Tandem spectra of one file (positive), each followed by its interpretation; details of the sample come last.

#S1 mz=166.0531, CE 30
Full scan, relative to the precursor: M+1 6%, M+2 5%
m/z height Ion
56.0503 21 C3H6N+ (loss of C2H6O3S)
74.0243 100 C2H4NO2+ (loss of C3H8OS)
75.0270 25
102.0552 20 C4H8NO2+ (piece *CCC(N)C(=O)O)
119.0718 6
120.0808 4
149.0266 17 C5H9O3S+ (loss of NH3)
166.0531 22 C5H12NO3S+ (precursor)
Annotation: [M+H]+, C5H11NO3S, NC(CCS(C)=O)C(=O)O, Methionine sulfoxide [level 2]. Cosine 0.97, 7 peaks. It comes off at 510 s.

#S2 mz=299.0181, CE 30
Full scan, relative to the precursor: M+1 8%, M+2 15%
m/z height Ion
74.0066 7 C2H4NS+
120.0115 5 C3H6NO2S+ (loss of C5H9NO2S2)
122.0271 43 C3H8NO2S+ (loss of C5H7NO2S2)
131.9935 49 C4H6NS2+ (loss of C4H9NO4S)
134.0270 4 C4H8NO2S+ (loss of C4H7NO2S2)
145.0191 19
146.0270 6 C5H8NO2S+ (loss of C3H7NO2S2)
177.9988 100 C5H8NO2S2+ (loss of C3H7NO2S)
178.0440 5
179.0029 5
179.0475 4
192.0322 18 C6H10NO4S+ (loss of C2H5NS2)
194.0390 18
195.0423 14
Annotation: C8H15N2O4S3+; most likely C8H14N2O4S3 as [M+H]+. No structure assigned. Likely class: Carboxylic acids and derivatives. (p = 0.97). It comes off at 516 s.
Chance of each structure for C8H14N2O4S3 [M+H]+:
  NC(CSSCC1NC(C(=O)O)CS1)C(=O)O 0.20
  other 0.80

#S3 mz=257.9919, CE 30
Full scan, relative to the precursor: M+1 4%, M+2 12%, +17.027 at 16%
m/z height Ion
70.0658 100 C4H8N+ (loss of C2H4O4S3)
72.0725 7
74.0243 57 C2H4NO2+ (loss of C4H8O2S3)
84.0813 10 C5H10N+ (loss of CH2O4S3)
102.0455 10
105.0008 26 C3H5O2S+ (loss of C3H7NO2S2)
105.9782 7 C2H4NS2+ (loss of C4H8O4S)
112.0759 84 C6H10NO+ (loss of H2O3S3)
113.0792 9
114.0826 70
115.0867 13
122.0271 10 C3H8NO2S+ (loss of C3H4O2S2)
148.0336 5
151.9833 96 C3H6NO2S2+ (loss of C3H6O2S)
156.0654 6
168.9444 31 C3H5O2S3+ (loss of C3H7NO2)
194.1028 4
195.1126 6
197.0918 19
199.0985 16
212.0915 6
213.1229 8
Annotation: C6H12NO4S3+; most likely C6H11NO4S3 as [M+H]+. No structure assigned. Likely class: Carboxylic acids and derivatives. (p = 0.91). It comes off at 516 s.
Chance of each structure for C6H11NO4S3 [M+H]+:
  NC(CSSSCCC(=O)O)C(=O)O (in silico) 0.13
  other 0.87

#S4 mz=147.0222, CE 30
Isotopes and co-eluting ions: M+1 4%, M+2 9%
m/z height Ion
58.9958 5 C2H3S+ (loss of C2H4N2O2)
72.0815 5
84.0449 9 C4H6NO+ (loss of HNOS)
85.0653 6
86.9904 7 C3H3OS+ (loss of CH4N2O)
100.0219 76
101.0171 100 C3H5N2S+ (loss of CH2O2)
102.0285 16
102.0553 5
102.0917 5
105.0008 12 C3H5O2S+ (loss of CH2N2)
147.0221 64 C4H7N2O2S+ (precursor)
Annotation: C4H7N2O2S+; most likely C4H6N2O2S as [M+H]+. No structure assigned. (p = 0.98). It comes off at 517 s.
Chance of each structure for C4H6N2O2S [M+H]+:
  2-Aminothiazoline-4-carboxylic acid, NC1=NC(C(=O)O)CS1 0.29
  2-amino-3-isothiocyanatopropanoic acid, NC(CN=C=S)C(=O)O 0.03
  other 0.68

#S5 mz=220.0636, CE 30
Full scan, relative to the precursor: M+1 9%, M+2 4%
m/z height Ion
56.0503 5 C3H6N+ (loss of C5H8O4S)
76.0222 4 C2H6NS+ (loss of C6H8O4)
86.9904 4 C3H3OS+ (loss of C5H11NO3)
98.0604 22 C5H8NO+ (loss of C3H6O3S)
99.0444 10 C5H7O2+ (loss of C3H7NO2S)
105.0007 6 C3H5O2S+ (loss of C5H9NO2)
116.0707 10 C5H10NO2+ (loss of C3H4O2S)
131.0161 35 C5H7O2S+ (loss of C3H7NO2)
156.0476 100 C7H10NOS+ (loss of CH2O2 + H2O)
157.0510 8
174.0581 8 C7H12NO2S+ (loss of CH2O2)
203.0369 41 C8H11O4S+ (loss of NH3)
204.0405 4
220.0635 35 C8H14NO4S+ (precursor)
Annotation: C8H14NO4S+; most likely C8H13NO4S as [M+H]+. No structure assigned. Likely class: Carboxylic acids and derivatives. (p = 0.90). It comes off at 518 s.
Chance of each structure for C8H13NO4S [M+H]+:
  O=C(O)CCCC1NC(C(=O)O)CS1 (in silico) 0.13
  other 0.87

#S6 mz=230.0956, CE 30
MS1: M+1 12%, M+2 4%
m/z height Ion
70.0658 100 C4H8N+ (loss of C5H8N2O2S)
71.0692 5
99.0920 42 C5H11N2+ (loss of C4H5NO2S)
161.0377 12 C5H9N2O2S+ (loss of C4H7N)
213.0865 4
Annotation: Ion formula probably C9H16N3O2S+. (p = 0.81). It comes off at 520 s.

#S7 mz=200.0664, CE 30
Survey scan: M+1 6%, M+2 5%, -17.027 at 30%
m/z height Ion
64.0675 7
70.0658 20 C4H8N+ (loss of C3H2N2O4)
72.0725 7
84.0449 10 C4H6NO+ (loss of C3H4N2O3)
85.0401 49 C3H5N2O+ (loss of C4H5NO3)
110.0715 42 C5H8N3+ (loss of C2H2O4)
111.0554 7 C5H7N2O+ (loss of C2H3NO3)
130.0498 24 C5H8NO3+ (loss of C2H2N2O)
136.0504 24 C6H6N3O+ (loss of CH2O2 + H2O)
136.0755 19
137.0344 10 C6H5N2O2+ (loss of CH5NO2)
137.0709 7
137.0825 6
152.0453 9 C6H6N3O2+ (loss of CH4O2)
152.0707 8
152.0816 23
152.1011 20
154.0609 85 C6H8N3O2+ (loss of CH2O2)
154.0973 25
154.1167 7
155.0449 44 C6H7N2O3+ (loss of CH3NO)
155.0642 6
156.0476 26
156.0766 61 C6H10N3O2+ (loss of CO2)
182.0558 56 C7H8N3O3+ (loss of H2O)
183.0398 48 C7H7N2O4+ (loss of NH3)
198.0871 13
200.0663 100 C7H10N3O4+ (precursor)
Annotation: C7H10N3O4+; most likely C7H9N3O4 as [M+H]+. No structure assigned. (p = 0.85). It comes off at 522 s.

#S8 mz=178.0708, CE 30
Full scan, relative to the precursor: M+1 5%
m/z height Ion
86.0064 4
86.0605 21 C4H8NO+ (loss of C2H4O4)
88.0398 13 C3H6NO2+ (loss of C3H6O3)
114.0010 13
114.0551 8 C5H8NO2+ (loss of CH2O2 + H2O)
114.0826 7
115.0859 4
116.0892 6
131.9936 12
132.0654 100 C5H10NO3+ (loss of CH2O2)
133.0686 6
133.9905 13
160.0061 26
160.0602 5 C6H10NO4+ (loss of H2O)
176.0915 4
178.0708 9 C6H12NO5+ (precursor)
Annotation: C6H12NO5+; most likely C6H11NO5 as [M+H]+. No structure assigned. Likely class: Carboxylic acids and derivatives. (p = 0.97). It comes off at 523 s.
Chance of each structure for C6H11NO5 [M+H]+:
  2-(carboxymethylamino)-3-hydroxybutanoic acid, CC(O)C(NCC(=O)O)C(=O)O 0.12
  other 0.88

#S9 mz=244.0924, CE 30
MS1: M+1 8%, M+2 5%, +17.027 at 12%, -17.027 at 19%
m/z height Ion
70.0658 11 C4H8N+ (loss of C5H6N2O5)
84.0449 9 C4H6NO+ (loss of C5H8N2O4)
90.0739 8
91.0579 7
114.0551 7 C5H8NO2+ (loss of C4H6N2O3)
116.0708 17 C5H10NO2+ (loss of C4H4N2O3)
134.0907 11
137.0370 6
139.0501 17 C6H7N2O2+ (loss of C3H7NO3)
152.0705 9 C8H10NO2+ (loss of CH4N2O3)
157.0606 6 C6H9N2O3+ (loss of C3H5NO2)
167.0449 35 C7H7N2O3+ (loss of C2H7NO2)
180.0653 8
181.0605 23 C8H9N2O3+ (loss of CH5NO2)
181.0991 10
185.0555 12 C7H9N2O4+ (loss of C2H5NO)
191.1111 8
196.1183 8
198.0758 25
209.0554 100 C9H9N2O4+ (loss of H2O + NH3)
209.1217 10
210.0589 10
225.1163 8
226.0706 7
227.0658 69 C9H11N2O5+ (loss of NH3)
227.1022 12
227.1320 39
228.0695 8
Annotation: Ion formula C9H14N3O5+; adduct and structure open. May be an in-source fragment. (p = 1.00). It comes off at 525 s.

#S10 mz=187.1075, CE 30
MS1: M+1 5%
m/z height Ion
58.0660 8 C3H8N+ (loss of C5H7NO3)
82.0656 6 C5H8N+ (loss of C3H7NO3)
84.0449 5 C4H6NO+ (loss of C4H9NO2)
95.0607 9 C5H7N2+ (loss of C3H8O3)
128.0706 17 C6H10NO2+ (loss of C2H5NO)
130.0498 9 C5H8NO3+ (loss of C3H7N)
140.0704 5 C7H10NO2+ (loss of CH5NO)
141.0657 100 C6H9N2O2+ (loss of C2H6O)
141.1020 44 C7H13N2O+ (loss of CH2O2)
142.0690 7
142.0772 23
142.0856 5 C7H12NO2+ (loss of CH3NO)
169.0605 4
170.0809 24 C8H12NO3+ (loss of NH3)
187.1073 43 C8H15N2O3+ (precursor)
Annotation: Ion formula C8H15N2O3+; adduct and structure open. Likely class: Carboxylic acids and derivatives. (p = 0.97). It comes off at 525 s.

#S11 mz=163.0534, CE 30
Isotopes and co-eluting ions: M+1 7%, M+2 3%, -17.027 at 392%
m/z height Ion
60.0727 5
69.0342 7 C4H5O+ (loss of CH6N2OS)
73.0291 4 C3H5O2+ (loss of C2H6N2S)
74.0066 14 C2H4NS+ (loss of C3H7NO2)
74.0243 9 C2H4NO2+ (loss of C3H7NS)
87.0446 5 C4H7O2+ (loss of CH4N2S)
98.0604 12 C5H8NO+ (loss of H3NOS)
99.0444 16 C5H7O2+ (loss of H4N2S)
100.0219 59 C4H6NS+ (loss of CH5NO2)
102.0553 6 C4H8NO2+ (loss of CH3NS)
116.0166 14 C4H6NOS+ (loss of CH5NO)
117.0547 13
118.0233 24
118.0321 7 C4H8NOS+ (loss of CH3NO)
120.0115 9 C3H6NO2S+ (loss of C2H5N)
120.9955 25
122.0270 6 C3H8NO2S+ (loss of C2H3N)
132.0113 9 C4H6NO2S+ (loss of CH5N)
146.0269 100 C5H8NO2S+ (loss of NH3)
147.0303 7
161.0377 11
163.0533 11 C5H11N2O2S+ (precursor)
Annotation: Ion formula C5H11N2O2S+; adduct and structure open. Likely class: Carboxylic acids and derivatives. (p = 0.99). It comes off at 526 s.
Chance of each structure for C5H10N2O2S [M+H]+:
  2-amino-3-(2-iminoethylsulfanyl)propanoic acid, N=CCSCC(N)C(=O)O 0.15
  NCC1NC(C(=O)O)CS1 (in silico) 0.05
  other 0.80

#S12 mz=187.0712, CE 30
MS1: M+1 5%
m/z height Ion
58.0660 4 C3H8N+ (loss of C4H3NO4)
82.0656 4 C5H8N+ (loss of C2H3NO4)
95.0607 10 C5H7N2+ (loss of C2H4O4)
128.0706 12 C6H10NO2+ (loss of CHNO2)
141.0657 100 C6H9N2O2+ (loss of CH2O2)
141.1020 30
142.0690 7
142.0771 12
170.0809 18
187.0711 99 C7H11N2O4+ (precursor)
Annotation: C7H11N2O4+; most likely C7H10N2O4 as [M+H]+. No structure assigned. (p = 0.91). It comes off at 526 s.

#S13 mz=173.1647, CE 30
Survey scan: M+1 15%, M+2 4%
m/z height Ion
70.0658 14 C4H8N+ (loss of C5H13NO)
72.0815 37 C4H10N+ (loss of C5H11NO)
76.0948 4
84.0449 6 C4H6NO+ (loss of C5H15N)
85.0653 6 C5H9O+ (loss of C4H12N2)
99.0742 16
100.0775 19
102.0553 4
105.0008 5
114.0552 4
114.0915 6 C6H12NO+ (loss of C3H9N)
128.0528 15
130.1070 6
156.1382 100 C9H18NO+ (loss of NH3)
157.1414 12
171.1125 4
173.1646 37 C9H21N2O+ (precursor)
Annotation: C9H21N2O+; most likely C9H20N2O as [M+H]+. No structure assigned. (p = 0.97). It comes off at 528 s.

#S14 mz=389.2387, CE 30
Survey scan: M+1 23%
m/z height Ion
70.0658 12 C4H8N+
84.0813 53 C5H10N+
86.0969 12 C5H12N+
101.1076 10 C5H13N2+
116.0707 5 C5H10NO2+
129.1022 100 C6H13N2O+
130.1054 7
146.0268 6
159.0763 6 C6H11N2O3+
191.0482 8
197.1646 11 C11H21N2O+ (loss of C6H12N2O5)
203.1023 7 C8H15N2O4+ (loss of C9H18N2O2)
224.1753 5 C12H22N3O+ (loss of C5H11NO5)
242.1858 6 C12H24N3O2+ (loss of C5H9NO4)
250.0817 6
261.1440 5 C11H21N2O5+ (loss of C6H12N2O)
268.0923 6
389.2386 14 C17H33N4O6+ (precursor)
Annotation: C17H33N4O6+; most likely C17H32N4O6 as [M+H]+. No structure assigned. Likely class: Polypeptides. (p = 0.97). It comes off at 528 s.

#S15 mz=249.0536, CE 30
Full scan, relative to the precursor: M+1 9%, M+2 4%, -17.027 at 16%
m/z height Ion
84.0813 18 C5H10N+ (loss of C3H3NO5S)
100.0219 9 C4H6NS+ (loss of C4H7NO5)
116.0982 5
130.0862 7 C6H12NO2+ (loss of C2HNO3S)
132.0113 4 C4H6NO2S+ (loss of C4H7NO3)
146.0269 100 C5H8NO2S+ (loss of C3H5NO3)
147.0303 6
184.0966 9
249.0535 4 C8H13N2O5S+ (precursor)
Annotation: C8H13N2O5S+; most likely C8H12N2O5S as [M+H]+. No structure assigned. Likely class: Carboxylic acids and derivatives. (p = 0.97). It comes off at 530 s.
Chance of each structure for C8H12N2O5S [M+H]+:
  CC1(C(=O)NCC(=O)O)NC(C(=O)O)CS1 (in silico) 0.16
  O=C(O)CNC(=O)C1CSCC(C(=O)O)N1 (in silico) 0.03
  other 0.81

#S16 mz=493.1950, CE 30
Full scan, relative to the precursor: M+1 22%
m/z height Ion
56.0503 44 C3H6N+
61.0113 5 C2H5S+
72.0814 85 C4H10N+
102.0552 6 C4H8NO2+
104.0531 85 C4H10NS+
117.1023 7 C5H13N2O+
130.0499 5 C5H8NO3+
148.0602 57 C5H10NO4+
169.0969 9 C8H13N2O2+
171.0761 66 C7H11N2O3+
172.0794 4
177.0432 6
199.1074 5 C9H15N2O3+
201.0688 6 C8H13N2O2S+
215.1022 100 C9H15N2O4+
216.1060 10
219.0793 76
220.0830 7
229.0637 12
247.0742 53
248.0779 6
252.1337 10 C12H18N3O3+
270.1442 23
279.1003 17 C10H19N2O5S+
318.1472 8 C13H24N3O4S+ (loss of C6H9NO5)
346.1423 5 C14H24N3O5S+ (loss of C5H9NO4)
376.1165 6 C14H22N3O7S+ (loss of C5H11NO2)
394.1269 16 C14H24N3O8S+ (loss of C5H9NO)
Annotation: C19H33N4O9S+; most likely C19H32N4O9S as [M+H]+. No structure assigned. Likely class: Polypeptides. (p = 0.96). It comes off at 530 s.
Chance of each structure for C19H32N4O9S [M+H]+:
  CSCCC(NC(=O)C(CC(=O)O)NC(=O)C(N)C(C)C)C(=O)NC(CCC(=O)O)C(=O)O (in silico) 0.16
  other 0.84

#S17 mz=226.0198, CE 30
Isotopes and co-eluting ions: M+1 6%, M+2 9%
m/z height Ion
74.0066 21 C2H4NS+ (loss of C4H8O4S)
90.9675 6 C2H3S2+ (loss of C4H9NO4)
102.9851 18 C3H3O2S+ (loss of C3H9NO2S)
118.9621 76 C3H3OS2+ (loss of C3H9NO3)
120.0114 68 C3H6NO2S+ (loss of C3H6O2S)
136.9724 100 C3H5O2S2+ (loss of C3H7NO2)
162.0040 6 C5H8NOS2+ (loss of CH2O2 + H2O)
180.0145 10 C5H10NO2S2+ (loss of CH2O2)
208.9933 6 C6H9O4S2+ (loss of NH3)
226.0199 6 C6H12NO4S2+ (precursor)
Annotation: C6H12NO4S2+; most likely C6H11NO4S2 as [M+H]+. No structure assigned. Likely class: Carboxylic acids and derivatives. (p = 0.96). It comes off at 533 s.
Chance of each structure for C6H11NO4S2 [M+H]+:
  2-amino-3-(2-carboxyethyldisulfanyl)propanoic acid, NC(CSSCCC(=O)O)C(=O)O (in silico) 0.21
  2-amino-3-(1-carboxyethyldisulfanyl)propanoic acid, CC(SSCC(N)C(=O)O)C(=O)O 0.04
  other 0.75

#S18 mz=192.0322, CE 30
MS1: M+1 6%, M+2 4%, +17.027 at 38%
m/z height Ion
100.0219 17 C4H6NS+ (loss of C2H4O4)
146.0269 100 C5H8NO2S+ (loss of CH2O2)
147.0303 5
163.0057 6 C5H7O4S+ (loss of CH3N)
192.0322 58 C6H10NO4S+ (precursor)
Annotation: Ion formula C6H10NO4S+; adduct and structure open. Likely class: Carboxylic acids and derivatives. (p = 1.00). It comes off at 534 s.

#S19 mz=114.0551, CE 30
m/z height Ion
55.0551 5 C4H7+ (loss of CHNO2)
68.0502 100 C4H6N+ (loss of CH2O2)
69.0536 10
70.0658 31 C4H8N+ (loss of CO2)
72.0815 37
86.0507 5
87.0743 5
87.9856 5
95.0607 4
96.0811 14
114.0551 32 C5H8NO2+ (precursor)
Annotation: C5H8NO2+; most likely C5H7NO2 as [M+H]+. No structure assigned. Likely class: Carboxylic acids and derivatives. (p = 0.91). It comes off at 535 s.
Chance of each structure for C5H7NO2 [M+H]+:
  3,4-Dihydro-2H-pyrrole-5-carboxylic acid, O=C(O)C1=NCCC1 0.12
  other 0.88

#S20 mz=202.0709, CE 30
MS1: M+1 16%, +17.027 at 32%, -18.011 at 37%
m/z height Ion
55.0187 8 C3H3O+ (loss of C5H9NO4)
70.0659 10 C4H8N+ (loss of C4H4O5)
72.0815 20 C4H10N+ (loss of C4H2O5)
74.0607 8 C3H8NO+ (loss of C5H4O4)
84.0450 18 C4H6NO+ (loss of C4H6O4)
84.0813 55 C5H10N+ (loss of C3H2O5)
86.0969 14 C5H12N+ (loss of C3O5)
100.0219 14
114.0551 23 C5H8NO2+ (loss of C3H4O3)
129.0835 14
130.0863 15 C6H12NO2+ (loss of C2O3)
132.0114 15
140.1069 72
142.0498 100 C6H8NO3+ (loss of C2H4O2)
143.0531 7
144.0654 9 C6H10NO3+ (loss of C2H2O2)
156.0112 13
156.0477 21
156.0654 44 C7H10NO3+ (loss of CH2O2)
158.0269 12
159.0576 16
174.0766 17 C7H12NO4+ (loss of CO)
184.0603 96 C8H10NO4+ (loss of H2O)
185.0638 10
185.0919 8
186.0218 19
186.1123 36
200.1666 26
Annotation: Ion formula C8H12NO5+; adduct and structure open. (p = 0.99). It comes off at 537 s.
Chance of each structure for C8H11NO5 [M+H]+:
  1-(2-carboxyethyl)-5-oxopyrrolidine-2-carboxylic acid, O=C(O)CCN1C(=O)CCC1C(=O)O 0.20
  other 0.80

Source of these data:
Organism: Mus musculus gut microbiota
Acquired on: Thermo Q Exactive Orbitrap
Run details: material: culture medium of fecal microbiota; dose: 4 g/L; treatment: 13C-inulin; method: HILIC positive mode; time: 24 h; matrix: Media
Data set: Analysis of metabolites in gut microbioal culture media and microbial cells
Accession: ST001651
